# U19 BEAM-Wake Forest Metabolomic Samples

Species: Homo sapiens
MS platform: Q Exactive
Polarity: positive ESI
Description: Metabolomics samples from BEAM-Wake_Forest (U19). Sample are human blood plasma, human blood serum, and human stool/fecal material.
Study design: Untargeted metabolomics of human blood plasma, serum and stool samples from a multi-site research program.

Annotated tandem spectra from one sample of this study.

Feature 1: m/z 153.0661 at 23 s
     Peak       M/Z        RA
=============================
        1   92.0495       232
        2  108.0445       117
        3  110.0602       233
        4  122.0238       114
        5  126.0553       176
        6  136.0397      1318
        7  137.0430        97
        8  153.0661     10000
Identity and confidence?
N1-Methyl-2-pyridone-5-carboxamide, Cn1cc(C(N)=O)ccc1=O; C7H8N2O2, [M+H]+. No standard was run. Class: Pyridines and derivatives. (p = 0.95).
Ranked candidates for C7H8N2O2 [M+H]+: N1-Methyl-2-pyridone-5-carboxamide, Cn1cc(C(N)=O)ccc1=O, p=0.95 | something else, p=0.05

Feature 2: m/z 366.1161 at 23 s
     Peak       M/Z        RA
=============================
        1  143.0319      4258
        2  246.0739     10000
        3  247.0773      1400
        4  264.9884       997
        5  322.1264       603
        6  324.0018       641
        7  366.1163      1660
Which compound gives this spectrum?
Likely formula C15H21NO8 ([M+Na]+, ion C15H21NNaO8+). (p = 0.98).
Ranked candidates for C15H21NO8 [M+Na]+: O=CC(NC(Cc1ccc(O)cc1)C(=O)O)C(O)C(O)C(O)CO (in silico), p=0.17 | NC(Cc1ccc(O)cc1)C(=O)OC(C=O)C(O)C(O)C(O)CO, p=0.03 | something else, p=0.80

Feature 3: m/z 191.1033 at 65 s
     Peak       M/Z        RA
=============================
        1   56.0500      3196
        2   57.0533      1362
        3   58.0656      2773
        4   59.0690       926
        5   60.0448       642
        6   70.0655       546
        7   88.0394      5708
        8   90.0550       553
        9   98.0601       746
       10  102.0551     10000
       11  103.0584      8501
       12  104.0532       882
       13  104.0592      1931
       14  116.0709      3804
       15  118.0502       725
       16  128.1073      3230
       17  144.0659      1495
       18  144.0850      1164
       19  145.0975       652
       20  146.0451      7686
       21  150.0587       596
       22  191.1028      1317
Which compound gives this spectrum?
Fragment formulas: 146.0451 C5H8NO4+, 102.0551 C4H8NO2+. Ion formula C7H15N2O4+; adduct and structure open. (p = 0.93)

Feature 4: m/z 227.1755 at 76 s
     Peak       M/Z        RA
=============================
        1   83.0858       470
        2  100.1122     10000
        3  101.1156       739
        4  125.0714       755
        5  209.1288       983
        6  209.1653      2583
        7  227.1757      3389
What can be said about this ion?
Main product ions: 209.1653 C12H21N2O+, 125.0714 C6H9N2O+, 100.1122 C6H14N+. Ion formula C12H23N2O2+; adduct and structure open. (p = 1.00)

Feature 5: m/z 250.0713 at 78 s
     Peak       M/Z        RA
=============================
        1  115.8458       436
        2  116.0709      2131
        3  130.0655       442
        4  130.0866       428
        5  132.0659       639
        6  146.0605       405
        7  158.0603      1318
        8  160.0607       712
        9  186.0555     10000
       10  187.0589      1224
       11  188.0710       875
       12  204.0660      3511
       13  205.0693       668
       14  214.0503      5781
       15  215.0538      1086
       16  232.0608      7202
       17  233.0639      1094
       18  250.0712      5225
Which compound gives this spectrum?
Likely formula C12H11NO5 ([M+H]+, ion C12H12NO5+). (p = 0.95).
Ranked candidates for C12H11NO5 [M+H]+: 2,3-dihydroxy-3-(4-oxo-1H-quinolin-8-yl)propanoic acid, O=C(O)C(O)C(O)c1cccc2c(=O)cc[nH]c12, p=0.28 | something else, p=0.72

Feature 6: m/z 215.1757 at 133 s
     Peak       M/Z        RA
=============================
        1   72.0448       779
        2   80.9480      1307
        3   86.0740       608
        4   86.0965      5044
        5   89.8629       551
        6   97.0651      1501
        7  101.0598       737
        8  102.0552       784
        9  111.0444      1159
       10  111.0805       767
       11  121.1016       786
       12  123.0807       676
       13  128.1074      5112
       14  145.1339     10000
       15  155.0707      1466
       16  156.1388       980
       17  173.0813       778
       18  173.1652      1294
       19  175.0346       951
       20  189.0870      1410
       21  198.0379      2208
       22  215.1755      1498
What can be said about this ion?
Likely formula C11H22N2O2 ([M+H]+, ion C11H23N2O2+). Class: Carboxylic acids and derivatives. (p = 0.94).
Ranked candidates for C11H22N2O2 [M+H]+: CCCC(=O)NCCCCCNC(C)=O (in silico), p=0.20 | something else, p=0.80

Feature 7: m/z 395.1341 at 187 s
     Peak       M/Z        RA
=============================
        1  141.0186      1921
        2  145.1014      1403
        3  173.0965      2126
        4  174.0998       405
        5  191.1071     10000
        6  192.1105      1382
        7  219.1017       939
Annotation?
Ion formula C19H23O9+; adduct and structure open. (p = 0.92).
Ranked candidates for C19H24O10 [M+H-H2O]+: CC(Cc1ccc(C(C)C(=O)OC2OC(C(=O)O)C(O)C(O)C2O)cc1)C(=O)O, p=0.30 | something else, p=0.70

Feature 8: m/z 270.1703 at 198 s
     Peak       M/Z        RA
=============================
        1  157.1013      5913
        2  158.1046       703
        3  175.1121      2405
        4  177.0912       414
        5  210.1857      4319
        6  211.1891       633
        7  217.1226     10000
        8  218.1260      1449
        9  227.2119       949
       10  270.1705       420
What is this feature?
Ion formula C14H24NO4+; adduct and structure open. (p = 0.99)

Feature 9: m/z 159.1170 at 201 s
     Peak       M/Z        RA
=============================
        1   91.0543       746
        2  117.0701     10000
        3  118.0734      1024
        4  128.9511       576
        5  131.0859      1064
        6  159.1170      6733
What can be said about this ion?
Ion formula C12H15+; adduct and structure open. May be an in-source fragment. (p = 0.99)

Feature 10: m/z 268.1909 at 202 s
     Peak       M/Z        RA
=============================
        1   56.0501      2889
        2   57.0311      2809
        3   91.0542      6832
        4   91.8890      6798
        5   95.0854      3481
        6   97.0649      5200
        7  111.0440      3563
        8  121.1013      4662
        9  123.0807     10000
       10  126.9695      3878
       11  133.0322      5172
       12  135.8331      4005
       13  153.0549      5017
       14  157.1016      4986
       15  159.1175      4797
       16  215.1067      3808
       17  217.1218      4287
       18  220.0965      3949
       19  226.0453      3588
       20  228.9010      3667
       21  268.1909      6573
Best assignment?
Ion formula C15H26NO3+; adduct and structure open. (p = 0.95)

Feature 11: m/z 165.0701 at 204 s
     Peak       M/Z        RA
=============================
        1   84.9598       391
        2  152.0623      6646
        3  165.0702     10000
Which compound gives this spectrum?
Ion formula C13H9+; adduct and structure open. (p = 0.96)

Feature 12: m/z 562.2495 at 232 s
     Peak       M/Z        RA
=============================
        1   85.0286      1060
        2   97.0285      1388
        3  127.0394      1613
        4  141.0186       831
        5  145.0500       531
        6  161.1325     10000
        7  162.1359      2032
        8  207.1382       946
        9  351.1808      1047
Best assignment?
Fragment formulas: 161.1325 C12H17+, 127.0394 C6H7O3+. Likely formula C25H36O13 ([M+NH4]+, ion C25H40NO13+). Class: Organooxygen compounds. (p = 0.99)

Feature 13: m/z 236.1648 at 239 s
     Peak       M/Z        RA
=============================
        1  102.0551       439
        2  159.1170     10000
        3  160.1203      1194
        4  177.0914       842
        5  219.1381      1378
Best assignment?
Fragments: 219.1381 C14H19O2+, 177.0914 C11H13O2+, 159.1170 C12H15+. Ion formula C14H22NO2+; adduct and structure open. (p = 0.99)

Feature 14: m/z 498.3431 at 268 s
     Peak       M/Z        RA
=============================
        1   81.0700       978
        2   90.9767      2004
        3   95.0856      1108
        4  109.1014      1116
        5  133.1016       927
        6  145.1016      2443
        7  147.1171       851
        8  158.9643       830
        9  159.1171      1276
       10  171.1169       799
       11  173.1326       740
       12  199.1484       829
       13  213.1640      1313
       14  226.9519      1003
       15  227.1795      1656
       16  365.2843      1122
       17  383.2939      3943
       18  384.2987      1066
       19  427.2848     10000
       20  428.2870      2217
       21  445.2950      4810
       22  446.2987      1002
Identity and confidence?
Likely formula C27H44O7 ([M+NH4]+, ion C27H48NO7+). Class: Steroids and steroid derivatives. (p = 0.96).
Ranked candidates for C27H44O7 [M+NH4]+: CC(CCCC(C(=O)O)C(=O)O)C1CCC2C3C(O)CC4CC(O)CCC4(C)C3CC(O)C12C (in silico), p=0.13 | something else, p=0.87

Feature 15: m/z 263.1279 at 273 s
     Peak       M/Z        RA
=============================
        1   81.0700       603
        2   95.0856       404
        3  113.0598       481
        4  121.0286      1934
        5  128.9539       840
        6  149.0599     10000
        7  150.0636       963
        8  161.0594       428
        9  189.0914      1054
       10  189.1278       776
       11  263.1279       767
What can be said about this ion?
Ion formula C15H19O4+; adduct and structure open. (p = 1.00)

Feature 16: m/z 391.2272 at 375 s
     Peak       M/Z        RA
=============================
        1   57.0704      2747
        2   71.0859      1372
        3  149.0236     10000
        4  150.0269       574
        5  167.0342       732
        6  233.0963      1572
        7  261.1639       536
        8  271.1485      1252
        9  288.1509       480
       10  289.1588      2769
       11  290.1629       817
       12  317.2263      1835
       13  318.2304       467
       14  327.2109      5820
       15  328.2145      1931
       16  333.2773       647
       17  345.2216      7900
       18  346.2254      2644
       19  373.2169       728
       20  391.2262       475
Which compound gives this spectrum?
Fragments: 345.2216 C25H29O+, 327.2109 C25H27+, 289.1588 C21H21O+, 149.0236 C8H5O3+. Best ion formula, uncertain: C26H31O3+. (p = 0.62)

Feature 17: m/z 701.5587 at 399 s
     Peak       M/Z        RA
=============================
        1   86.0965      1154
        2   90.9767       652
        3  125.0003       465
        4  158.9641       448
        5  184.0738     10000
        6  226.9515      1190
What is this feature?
sphingomyelin; SM 34:2;O2; C39H77N2O6P; [M+H]+.
